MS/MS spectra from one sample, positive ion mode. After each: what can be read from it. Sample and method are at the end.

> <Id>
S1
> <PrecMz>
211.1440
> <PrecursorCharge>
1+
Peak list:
84.081   1000 C5H10N+
211.144   839 precursor
193.134   379 C11H17N2O+ (H2O lost)
100.076   101 C5H10NO+
194.118   89 C11H16NO2+ (NH3 lost)
80.948   59
82.065   38
126.091   33
87.956   25
107.085   24
109.101   24
165.090   22
193.085   22
153.091   21
105.070   20
-> C11H19N2O2+; most likely C11H18N2O2 as [M+H]+. No structure assigned. It comes off at 166 s.

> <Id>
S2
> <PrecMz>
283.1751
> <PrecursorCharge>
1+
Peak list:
89.060   1000 C4H9O2+
133.086   461 C6H13O3+
283.176   146 precursor
177.112   69 C8H17O4+
265.158   50
107.070   38
239.149   38 C10H23O6+ (C2H4O lost)
151.111   28
111.044   27
107.086   27
266.141   26
126.055   25
87.044   24 C4H7O2+
147.080   24
189.161   22
-> Putatively Hexaethylene glycol (C12H26O7, [M+H]+): C(CO)OCCOCCOCCOCCOCCO. It comes off at 177 s.

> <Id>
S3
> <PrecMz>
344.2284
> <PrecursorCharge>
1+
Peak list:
89.060   1000 C4H9O2+
133.086   730 C6H13O3+
327.201   371 C14H31O8+ (NH3 lost)
177.112   163 C8H17O4+
344.226   98 precursor
283.175   49 C12H27O7+ (C2H7NO lost)
326.186   48
107.070   30
239.149   29
327.237   29
326.149   28
309.130   22
-> [M+NH4]+ of C14H30O8: heptaethylene glycol, OCCOCCOCCOCCOCCOCCOCCO. Class: Organooxygen compounds. It comes off at 196 s.
Candidates for C14H30O8 [M+NH4]+, with the chance of each: heptaethylene glycol, OCCOCCOCCOCCOCCOCCOCCO 95%; none of these 5%

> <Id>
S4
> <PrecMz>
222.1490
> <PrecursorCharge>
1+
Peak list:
222.148   1000 precursor
204.139   195 C13H18NO+ (H2O lost)
180.984   88
84.960   59
164.107   55 C10H14NO+ (C3H6O lost)
162.128   52 C11H16N+ (C2H4O2 lost)
163.075   52 C10H11O2+ (C3H9N lost)
90.976   31
162.973   31
164.143   26 C11H18N+ (C2H2O2 lost)
186.127   23 C13H16N+ (2 H2O lost)
178.122   22 C11H16NO+ (C2H4O lost)
170.962   18
176.107   17 C11H14NO+ (C2H6O lost)
124.076   16 C7H10NO+ (C6H10O lost)
152.951   15
204.103   15
119.086   15 C9H11+
-> The ion is C13H20NO2+. It comes off at 41 s.

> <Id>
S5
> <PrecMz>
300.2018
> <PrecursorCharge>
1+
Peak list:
89.060   1000 C4H9O2+
133.086   567 C6H13O3+
283.175   422 C12H27O7+ (NH3 lost)
177.112   173
195.123   35
107.070   33
239.148   27
282.206   23
-> [M+NH4]+ of C12H26O7: Hexaethylene glycol, OCCOCCOCCOCCOCCOCCO. It comes off at 176 s.
Candidates for C12H26O7 [M+NH4]+, with the chance of each: Hexaethylene glycol, OCCOCCOCCOCCOCCOCCO 95%; none of these 5%

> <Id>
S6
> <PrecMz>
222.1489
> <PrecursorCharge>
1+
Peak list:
222.149   1000 precursor
204.139   215 C13H18NO+ (H2O lost)
162.128   64 C11H16N+ (C2H4O2 lost)
164.107   60 C10H14NO+ (C3H6O lost)
148.062   28
204.122   27
178.123   18 C11H16NO+ (C2H4O lost)
204.103   18
177.127   17 C12H17O+ (CH3NO lost)
119.049   17 C8H7O+
96.081   16 C6H10N+
163.039   15
108.081   15 C7H10N+
186.127   14 C13H16N+ (2 H2O lost)
159.118   13 C12H15+ (CH5NO2 lost)
91.054   13 C7H7+
205.122   13 C13H17O2+ (NH3 lost)
146.097   13 C10H12N+ (C3H8O2 lost)
-> The ion is C13H20NO2+. It comes off at 141 s.

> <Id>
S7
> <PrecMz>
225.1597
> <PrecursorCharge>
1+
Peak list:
225.160   1000 precursor
181.133   165 C10H17N2O+ (C2H4O lost)
96.081   114 C6H10N+
152.107   108 C9H14NO+ (C3H7NO lost)
169.134   93 C9H17N2O+ (C3H4O lost)
114.128   68 C7H16N+
197.165   67 C11H21N2O+ (CO lost)
207.150   58 C12H19N2O+ (H2O lost)
179.154   28 C11H19N2+ (CH2O2 lost)
124.112   20 C8H14N+
114.091   19 C6H12NO+
193.097   17
84.044   17 C4H6NO+
160.929   15
165.091   14 C10H13O2+ (C2H8N2 lost)
107.085   14 C8H11+
189.139   14 C12H17N2+ (2 H2O lost)
179.106   14 C11H15O2+ (CH6N2 lost)
-> C12H21N2O2+; most likely C12H20N2O2 as [M+H]+. No structure assigned. It comes off at 151 s.

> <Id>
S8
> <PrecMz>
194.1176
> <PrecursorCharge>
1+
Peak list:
194.117   1000 precursor
135.044   475 C8H7O2+ (C3H9N lost)
171.044   131
143.049   61
161.060   41
107.049   38 C7H7O+ (C4H9NO lost)
189.055   34
170.973   32
176.107   30 C11H14NO+ (H2O lost)
141.970   19
130.016   19
142.978   12
162.091   11
134.096   11
-> The ion is C11H16NO2+. It comes off at 40 s.

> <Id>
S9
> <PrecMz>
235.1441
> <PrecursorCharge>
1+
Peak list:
235.144   1000 precursor
191.118   255 C11H15N2O+ (C2H4O lost)
217.134   188 C13H17N2O+ (H2O lost)
217.100   45
176.107   30 C11H14NO+ (C2H5NO lost)
190.123   29 C12H16NO+ (CH3NO lost)
170.957   26
152.947   19
202.110   17
149.071   14 C8H9N2O+ (C5H10O lost)
218.117   14 C13H16NO2+ (NH3 lost)
175.087   14 C10H11N2O+ (C3H8O lost)
189.127   13
117.998   13
159.091   12 C10H11N2+ (C3H8O2 lost)
175.124   12 C11H15N2+ (C2H4O2 lost)
161.096   12 C11H13O+ (C2H6N2O lost)
173.106   12 C11H13N2+ (C2H6O2 lost)
-> The ion is C13H19N2O2+. It comes off at 157 s.

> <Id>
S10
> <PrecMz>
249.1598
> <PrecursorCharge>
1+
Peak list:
231.149   1000 C14H19N2O+ (H2O lost)
249.161   322 precursor
214.122   73 C14H16NO+ (H2O + NH3 lost)
188.144   41
203.119   39
186.128   29
203.155   24
202.962   21
-> C14H21N2O2+; most likely C14H20N2O2 as [M+H]+. No structure assigned. It comes off at 150 s.

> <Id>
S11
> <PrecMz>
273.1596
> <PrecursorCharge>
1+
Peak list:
273.160   1000 precursor
255.149   886 C16H19N2O+ (H2O lost)
240.126   456 C15H16N2O+•
226.110   400 C14H14N2O+•
227.118   56 C14H15N2O+ (C2H6O lost)
225.102   48 C14H13N2O+ (C2H8O lost)
239.118   23
-> C16H21N2O2+; most likely C16H20N2O2 as [M+H]+. No structure assigned. It comes off at 199 s.

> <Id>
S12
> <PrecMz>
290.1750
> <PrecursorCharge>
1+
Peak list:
290.175   1000 precursor
272.165   469 C17H22NO2+ (H2O lost)
214.122   64 C14H16NO+ (C3H8O2 lost)
212.106   61 C14H14NO+ (C3H10O2 lost)
254.154   59 C17H20NO+ (2 H2O lost)
196.112   26 C14H14N+ (C3H10O3 lost)
272.139   26
273.124   17
226.159   16
225.115   15
212.089   14
255.111   14
90.977   14
123.080   13
215.106   13
249.158   12
151.820   12
95.049   12
-> The ion is C17H24NO3+. It comes off at 195 s.

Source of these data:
Source given for the study: environmental samples
MS platform: Q Exactive
Preparation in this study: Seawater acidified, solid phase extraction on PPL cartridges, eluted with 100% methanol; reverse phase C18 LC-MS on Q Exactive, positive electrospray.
Sample metadata: material: dissolved organic matter from seawater (PPL extract); setting: oxycline; method: C18 reverse phase, Q Exactive, positive ESI; extract: solid phase extraction (PPL), methanol
Title: Lab ETNP 2017 and 2018
Accession: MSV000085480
